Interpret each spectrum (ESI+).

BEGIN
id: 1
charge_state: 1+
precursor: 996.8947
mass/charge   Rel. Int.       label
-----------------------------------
    88.1130           2
   575.5032           2
   577.5159           4 C37H69O4+
   578.5203           4
   579.5225           5
   581.5414           2
   600.5049           2
   601.5140           9 C39H69O4+
   602.5178           9
   603.5311          83 C39H71O4+
   604.5344           7
   605.5434          13
   628.5361           3
   629.5421           8
   867.7718           2
   885.7818           8 C57H105O6+
   902.8097         100 C57H108NO6+
   996.8898          12 C64H118NO6+ (precursor)
END
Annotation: Composition C64H118NO6+; not identified further. Confidence 0.91. Retention time: 10.6 min.

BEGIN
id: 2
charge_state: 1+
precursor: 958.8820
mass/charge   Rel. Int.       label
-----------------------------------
   575.4995          14 C37H67O4+
   577.5130          11 C37H69O4+
   601.5134           7 C39H69O4+
   603.5318           8 C39H71O4+
   605.5464           5 C39H73O4+
   631.5633           7 C41H75O4+
   633.5776          17 C41H77O4+
   635.5946           7 C41H79O4+
   657.5781           2
   659.5944          28 C43H79O4+
   661.6089          15 C43H81O4+
   685.6081          10 C45H81O4+
   687.6252           3 C45H83O4+
   906.8419           3 C57H112NO6+
   911.7994           6
   932.8594          69 C59H114NO6+
   941.8438           3
   958.8754         100 C61H116NO6+ (precursor)
END
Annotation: Composition C61H116NO6+; not identified further. Confidence 0.99. Retention time: 11.1 min.

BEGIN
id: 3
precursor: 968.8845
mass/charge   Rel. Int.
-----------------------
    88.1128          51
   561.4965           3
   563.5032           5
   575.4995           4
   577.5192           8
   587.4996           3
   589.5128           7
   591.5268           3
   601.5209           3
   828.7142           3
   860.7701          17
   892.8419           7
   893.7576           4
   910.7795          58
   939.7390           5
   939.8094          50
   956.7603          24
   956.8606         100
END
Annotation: Not annotated. Retention time: 10.4 min.

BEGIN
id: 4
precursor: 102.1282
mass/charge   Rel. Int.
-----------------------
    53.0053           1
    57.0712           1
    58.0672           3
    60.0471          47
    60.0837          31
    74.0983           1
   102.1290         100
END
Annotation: No confident match or formula. Retention time: 11.4 min.

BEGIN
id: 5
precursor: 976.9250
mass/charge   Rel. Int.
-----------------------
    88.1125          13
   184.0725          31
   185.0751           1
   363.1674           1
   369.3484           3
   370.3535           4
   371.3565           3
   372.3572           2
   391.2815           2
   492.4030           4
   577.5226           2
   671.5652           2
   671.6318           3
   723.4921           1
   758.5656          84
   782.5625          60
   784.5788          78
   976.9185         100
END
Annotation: No annotation. Retention time: 11.1 min.

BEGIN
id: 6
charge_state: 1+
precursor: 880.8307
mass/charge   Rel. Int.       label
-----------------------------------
   369.3500          30   C27H45+
   371.3568           6
   478.3860          16 C29H52NO4+
   551.5020           4 C35H67O4+
   579.5323         100 C37H71O4+
   593.5560           1
   607.5633          33 C39H75O4+
   866.8130          31 C54H108NO6+
   880.8291          96 C55H110NO6+ (precursor)
END
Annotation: Composition C55H110NO6+; not identified further. Confidence 0.99. Retention time: 11.1 min.

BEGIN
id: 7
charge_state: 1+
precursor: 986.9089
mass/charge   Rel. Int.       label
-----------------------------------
   369.3479           1
   575.4982          14 C37H67O4+
   577.5171           8 C37H69O4+
   601.5155           8 C39H69O4+
   603.5306           6 C39H71O4+
   605.5438           1
   659.5939           2
   661.6062          12 C43H81O4+
   663.6226          13 C43H83O4+
   687.6247          33 C45H83O4+
   689.6377          11 C45H85O4+
   713.6367           2
   715.6597           1
   760.5797          11
   960.7293           1
   960.8904         100 C61H118NO6+
   969.8770           2
   986.9052          61 C63H120NO6+ (precursor)
END
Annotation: Composition C63H120NO6+; not identified further. Confidence 0.99. Retention time: 11.4 min.

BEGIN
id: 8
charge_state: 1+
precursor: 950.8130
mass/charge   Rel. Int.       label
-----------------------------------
   537.4853           4 C34H65O4+
   549.4863           2 C35H65O4+
   551.5013           2 C35H67O4+
   563.5015           8 C36H67O4+
   565.5167           1 C36H69O4+
   575.4991           1 C37H67O4+
   577.5158           7 C37H69O4+
   603.5325          10 C39H71O4+
   605.5466           4 C39H73O4+
   627.5310           2 C41H71O4+
   629.5471           3 C41H73O4+
   649.5157           2 C43H69O4+
   651.5309           6 C43H71O4+
   653.5469           2 C43H73O4+
   677.5463           3 C45H73O4+
   836.7665          12
   933.7854           6 C61H105O6+
   950.8134         100 C61H108NO6+ (precursor)
END
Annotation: Composition C61H108NO6+; not identified further. Class: Glycerolipids. Confidence 1.00. Retention time: 10.5 min.

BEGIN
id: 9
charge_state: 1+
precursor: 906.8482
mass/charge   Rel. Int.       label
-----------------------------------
   369.3503           2   C27H45+
   478.3858           1
   551.5012           1
   577.5167           5 C37H69O4+
   579.5325          13 C37H71O4+
   605.5480          40 C39H73O4+
   607.5634          27 C39H75O4+
   633.5790           8 C41H77O4+
   635.5951           1
   866.8115           3 C54H108NO6+
   880.7307           1
   880.8297          14 C55H110NO6+
   903.9359           1
   906.8432         100 C57H112NO6+ (precursor)
END
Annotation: Composition C57H112NO6+; not identified further. Class: Glycerolipids. Confidence 1.00. Retention time: 11.1 min.

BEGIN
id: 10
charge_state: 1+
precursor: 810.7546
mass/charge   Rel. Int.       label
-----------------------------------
   147.1157           2
   161.1317           2
   175.1475           1
   184.0726           1
   215.1797           1
   233.2250           1
   243.2101           2
   259.2419           1
   287.2734           1
   369.3508         100   C27H45+
   509.4537           1
   523.4686           9 C33H63O4+
   537.4858          51 C34H65O4+
   551.5005          17 C35H67O4+
   565.5163           9 C36H69O4+
   671.5739           2
   688.5995          21
   810.7505          74 C50H100NO6+ (precursor)
END
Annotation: Lipid: TG 47:0 (C50H96O6, [M+NH4]+). Sum composition; the individual chains are not resolved. Retention time: 10.4 min.

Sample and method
Species: Homo sapiens
Material: plasma
Study: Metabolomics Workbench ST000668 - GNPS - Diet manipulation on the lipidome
